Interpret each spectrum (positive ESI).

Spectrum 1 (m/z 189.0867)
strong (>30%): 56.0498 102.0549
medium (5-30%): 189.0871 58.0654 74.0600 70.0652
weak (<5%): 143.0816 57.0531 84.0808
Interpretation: Ion formula C7H13N2O4+; adduct and structure open. Likely class: Carboxylic acids and derivatives. tR 1.3 min.

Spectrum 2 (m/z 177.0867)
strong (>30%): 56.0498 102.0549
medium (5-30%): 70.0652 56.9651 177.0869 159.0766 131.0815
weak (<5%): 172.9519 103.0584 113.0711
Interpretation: C6H13N2O4+; most likely C6H12N2O4 as [M+H]+. No structure assigned. Likely class: Carboxylic acids and derivatives. tR 1.3 min.
Possible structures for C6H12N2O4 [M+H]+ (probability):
  Ethylenediaminediacetic acid, O=C(O)CNCCNCC(=O)O: 0.49
  2-amino-3-(carboxymethylamino)butanoic acid, CC(NCC(=O)O)C(N)C(=O)O: 0.05
  2-amino-4-(carboxymethylamino)butanoic acid, NC(CCNCC(=O)O)C(=O)O (in silico): 0.03
  not listed: 0.43

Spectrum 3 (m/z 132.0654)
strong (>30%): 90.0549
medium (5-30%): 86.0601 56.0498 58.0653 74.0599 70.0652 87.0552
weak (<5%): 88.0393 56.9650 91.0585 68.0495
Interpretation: Ion formula C5H10NO3+; adduct and structure open. Likely class: Carboxylic acids and derivatives. May be an in-source fragment. tR 1.3 min.

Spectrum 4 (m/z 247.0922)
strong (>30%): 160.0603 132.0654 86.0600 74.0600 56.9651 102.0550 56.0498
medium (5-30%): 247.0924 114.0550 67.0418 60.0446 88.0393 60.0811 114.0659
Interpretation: Ion formula C9H15N2O6+; adduct and structure open. Likely class: Carboxylic acids and derivatives. tR 1.3 min.
Possible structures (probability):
  O=C(O)CN(CO)CCN(CC(=O)O)CC(=O)O as [M+H-H2O]+: 0.17
  C=[N+](CCN(CC(=O)O)CC(=O)O)CC(=O)O as [M]+: 0.06
  not listed: 0.77

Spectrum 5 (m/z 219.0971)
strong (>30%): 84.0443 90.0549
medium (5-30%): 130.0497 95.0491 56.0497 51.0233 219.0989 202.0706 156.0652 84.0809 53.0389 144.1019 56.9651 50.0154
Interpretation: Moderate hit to Gamma-Glutamylalanine, CC(NC(=O)CCC(N)C(=O)O)C(=O)O; C8H14N2O5 as [M+H]+. The formula is firmer than the structure. Belongs to Carboxylic acids and derivatives. tR 1.4 min.

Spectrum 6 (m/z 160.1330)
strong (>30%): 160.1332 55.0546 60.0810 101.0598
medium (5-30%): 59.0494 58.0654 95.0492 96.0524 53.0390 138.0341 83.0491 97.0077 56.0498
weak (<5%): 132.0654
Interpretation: Ion formula C8H18NO2+; adduct and structure open. tR 1.4 min.

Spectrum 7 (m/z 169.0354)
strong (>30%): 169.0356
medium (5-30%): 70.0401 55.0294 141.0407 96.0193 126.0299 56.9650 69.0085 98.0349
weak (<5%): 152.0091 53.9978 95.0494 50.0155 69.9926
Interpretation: Level 3: C5H4N4O3 | [M+H]+ | Uric acid or isomer | [nH]1c(=O)[nH]c(=O)c2[nH]c(=O)[nH]c12. Class: Organoheterocyclic compounds / Imidazopyrimidines. tR 1.4 min.

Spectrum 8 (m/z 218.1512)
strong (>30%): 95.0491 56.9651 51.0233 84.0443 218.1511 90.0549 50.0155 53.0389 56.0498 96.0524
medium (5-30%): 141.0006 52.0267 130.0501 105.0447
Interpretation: Ion formula C12H21NNaO+; adduct and structure open. Another ion of the same compound would help confirm this. tR 1.4 min.

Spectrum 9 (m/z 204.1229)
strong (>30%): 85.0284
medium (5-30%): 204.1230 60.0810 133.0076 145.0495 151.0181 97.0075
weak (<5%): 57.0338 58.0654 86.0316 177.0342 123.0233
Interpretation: Ion formula C9H18NO4+; adduct and structure open. tR 1.5 min.
Possible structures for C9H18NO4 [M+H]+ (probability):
  Acetylcarnitine, CC(=O)OC(CC(=O)O)C[N+](C)(C)C: 0.30
  not listed: 0.70

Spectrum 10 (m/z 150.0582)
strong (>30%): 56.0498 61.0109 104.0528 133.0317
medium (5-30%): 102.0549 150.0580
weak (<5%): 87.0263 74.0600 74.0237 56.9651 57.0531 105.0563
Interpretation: Level 2: Methionine | C5H11NO2S | [M+H]+ | CSCCC(N)C(=O)O Isomers are not excluded. Class: Organic acids and derivatives / Carboxylic acids and derivatives. tR 1.5 min.

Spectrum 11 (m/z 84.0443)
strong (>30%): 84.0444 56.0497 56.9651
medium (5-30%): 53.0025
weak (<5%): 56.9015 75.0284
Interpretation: C4H6NO+; most likely C4H5NO as [M+H]+. No structure assigned. tR 1.5 min.
Possible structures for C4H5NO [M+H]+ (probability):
  allyl isocyanate, C=CCN=C=O: 0.12
  not listed: 0.88

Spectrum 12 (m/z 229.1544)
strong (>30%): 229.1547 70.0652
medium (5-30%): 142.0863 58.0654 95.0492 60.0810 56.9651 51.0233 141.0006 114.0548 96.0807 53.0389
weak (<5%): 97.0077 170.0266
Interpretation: Ion formula C11H21N2O3+; adduct and structure open. Likely class: Carboxylic acids and derivatives. tR 1.6 min.
Possible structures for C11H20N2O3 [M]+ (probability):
  Tmap, CC(C(=O)N1CCCC1C(=O)[O-])[N+](C)(C)C: 0.30
  not listed: 0.70

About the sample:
Organism: Homo sapiens
Instrument: Q Exactive
Study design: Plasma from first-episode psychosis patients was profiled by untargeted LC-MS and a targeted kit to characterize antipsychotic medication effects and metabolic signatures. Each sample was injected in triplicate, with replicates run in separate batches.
Material: plasma
Clinical group: first episode psychosis
Project: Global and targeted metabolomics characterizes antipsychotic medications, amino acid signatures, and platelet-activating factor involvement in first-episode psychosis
